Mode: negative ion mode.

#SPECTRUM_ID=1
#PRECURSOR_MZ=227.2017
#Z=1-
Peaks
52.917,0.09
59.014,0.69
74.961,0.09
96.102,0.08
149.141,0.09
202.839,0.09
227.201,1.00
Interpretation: Ion C14H27O2-, likely [M-H]- of C14H28O2; structure open. Confidence 0.95. Retention time: 1338 s. Collision energy 35.
Peak formulas, by exact mass: 227.201 C14H27O2- (precursor); 59.014 C2H3O2-
Possible structures for C14H28O2 [M-H]- (probability): 25% Dodecyl acetate, CCCCCCCCCCCCOC(C)=O; 3% dodecan-6-yl acetate, CCCCCCC(CCCCC)OC(C)=O; 72% not listed

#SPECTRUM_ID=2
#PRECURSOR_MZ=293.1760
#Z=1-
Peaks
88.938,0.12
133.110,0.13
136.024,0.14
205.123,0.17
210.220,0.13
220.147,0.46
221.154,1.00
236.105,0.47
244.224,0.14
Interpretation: Composition C17H25O4-; not identified further. Confidence 1.00. Retention time: 1347 s. Collision energy 35.
Peak formulas, by exact mass: 236.105 C13H16O4-•; 221.154 C14H21O2-; 220.147 C14H20O2-•; 205.123 C13H17O2-

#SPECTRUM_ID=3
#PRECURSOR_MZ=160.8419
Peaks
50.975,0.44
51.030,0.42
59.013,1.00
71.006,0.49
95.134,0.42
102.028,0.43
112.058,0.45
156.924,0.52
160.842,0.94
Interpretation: No confident match or formula. Retention time: 1347 s. Collision energy 35.

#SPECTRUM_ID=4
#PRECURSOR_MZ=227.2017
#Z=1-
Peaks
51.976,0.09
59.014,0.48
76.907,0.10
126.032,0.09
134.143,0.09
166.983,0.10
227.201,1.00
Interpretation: Ion C14H27O2-, likely [M-H]- of C14H28O2; structure open. Confidence 0.95. Retention time: 1354 s. Collision energy 35.
Peak formulas, by exact mass: 227.201 C14H27O2- (precursor); 59.014 C2H3O2-
Possible structures for C14H28O2 [M-H]- (probability): 19% Dodecyl acetate, CCCCCCCCCCCCOC(C)=O; 3% dodecan-6-yl acetate, CCCCCCC(CCCCC)OC(C)=O; 78% not listed

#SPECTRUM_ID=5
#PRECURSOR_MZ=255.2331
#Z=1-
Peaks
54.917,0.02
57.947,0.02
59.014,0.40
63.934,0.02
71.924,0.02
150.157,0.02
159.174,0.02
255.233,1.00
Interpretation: Composition C16H31O2-; not identified further. Confidence 0.95. Retention time: 1355 s. Collision energy 35.
Peak formulas, by exact mass: 255.233 C16H31O2- (precursor); 59.014 C2H3O2-
Possible structures for C16H32O2 [M-H]- (probability): 8% tetradecan-2-yl acetate, CCCCCCCCCCCCC(C)OC(C)=O; 5% tetradecan-6-yl acetate, CCCCCCCCC(CCCCC)OC(C)=O; 5% tetradecan-7-yl acetate, CCCCCCCC(CCCCCC)OC(C)=O; 82% not listed

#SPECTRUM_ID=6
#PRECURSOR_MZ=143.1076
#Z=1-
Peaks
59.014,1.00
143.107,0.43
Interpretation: Ion C8H15O2-, likely [M-H]- of C8H16O2; structure open. Confidence 0.95. Retention time: 1358 s. Collision energy 35.
Peak formulas, by exact mass: 143.107 C8H15O2- (precursor); 59.014 C2H3O2-
Possible structures for C8H16O2 [M-H]- (probability): 25% Hexyl acetate, CCCCCCOC(C)=O; 75% not listed

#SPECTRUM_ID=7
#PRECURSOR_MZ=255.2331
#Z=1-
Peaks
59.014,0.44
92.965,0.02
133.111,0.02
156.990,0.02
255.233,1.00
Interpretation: Ion C16H31O2-, likely [M-H]- of C16H32O2; structure open. Class: Fatty Acyls. Confidence 0.94. Retention time: 1371 s. Collision energy 35.
Peak formulas, by exact mass: 255.233 C16H31O2- (precursor); 59.014 C2H3O2-
Possible structures for C16H32O2 [M-H]- (probability): 30% Palmitic acid, CCCCCCCCCCCCCCCC(=O)O; 7% Tetradecyl acetate, CCCCCCCCCCCCCCOC(C)=O; 63% not listed

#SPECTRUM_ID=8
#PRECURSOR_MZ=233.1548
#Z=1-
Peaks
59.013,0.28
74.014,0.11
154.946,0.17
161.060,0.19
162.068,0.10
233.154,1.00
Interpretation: Composition C15H21O2-; not identified further. Confidence 0.99. Retention time: 1372 s. Collision energy 35.
Peak formulas, by exact mass: 233.154 C15H21O2- (precursor); 162.068 C10H10O2-•; 161.060 C10H9O2-; 59.013 C2H3O2-

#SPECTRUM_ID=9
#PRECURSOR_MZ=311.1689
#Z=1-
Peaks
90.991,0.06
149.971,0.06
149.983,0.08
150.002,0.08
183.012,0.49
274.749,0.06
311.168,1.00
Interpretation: Ion C17H27O3S-, likely [M-H]- of C17H28O3S; structure open. Class: Benzene and substituted derivatives. Confidence 0.92. Retention time: 1376 s. Collision energy 35.
Peak formulas, by exact mass: 311.168 C17H27O3S- (precursor); 183.012 C8H7O3S-
Possible structures for C17H28O3S [M-H]- (probability): 6% 4-undecan-3-ylbenzenesulfonic acid, CCCCCCCCC(CC)c1ccc(S(=O)(=O)O)cc1; 6% C11-LAS, CCCCCCC(CCCC)c1ccc(S(=O)(=O)O)cc1; 3% 4-undecan-4-ylbenzenesulfonic acid, CCCCCCCC(CCC)c1ccc(S(=O)(=O)O)cc1 (in silico); 3% 4-undecylbenzenesulfonic acid, CCCCCCCCCCCc1ccc(S(=O)(=O)O)cc1; 82% not listed

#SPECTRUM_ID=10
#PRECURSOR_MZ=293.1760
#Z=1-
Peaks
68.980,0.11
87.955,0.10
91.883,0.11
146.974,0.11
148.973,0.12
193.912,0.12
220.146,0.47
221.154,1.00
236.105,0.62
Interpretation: Composition C17H25O4-; not identified further. Confidence 1.00. Retention time: 1377 s. Collision energy 35.
Peak formulas, by exact mass: 236.105 C13H16O4-•; 221.154 C14H21O2-; 220.146 C14H20O2-•

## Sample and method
Source: Vibrio cholerae
Acquired on: Thermo Fusion Orbitrap
Strain: N16961 background
Material: bacterial cells
Method: hilic neg
Study: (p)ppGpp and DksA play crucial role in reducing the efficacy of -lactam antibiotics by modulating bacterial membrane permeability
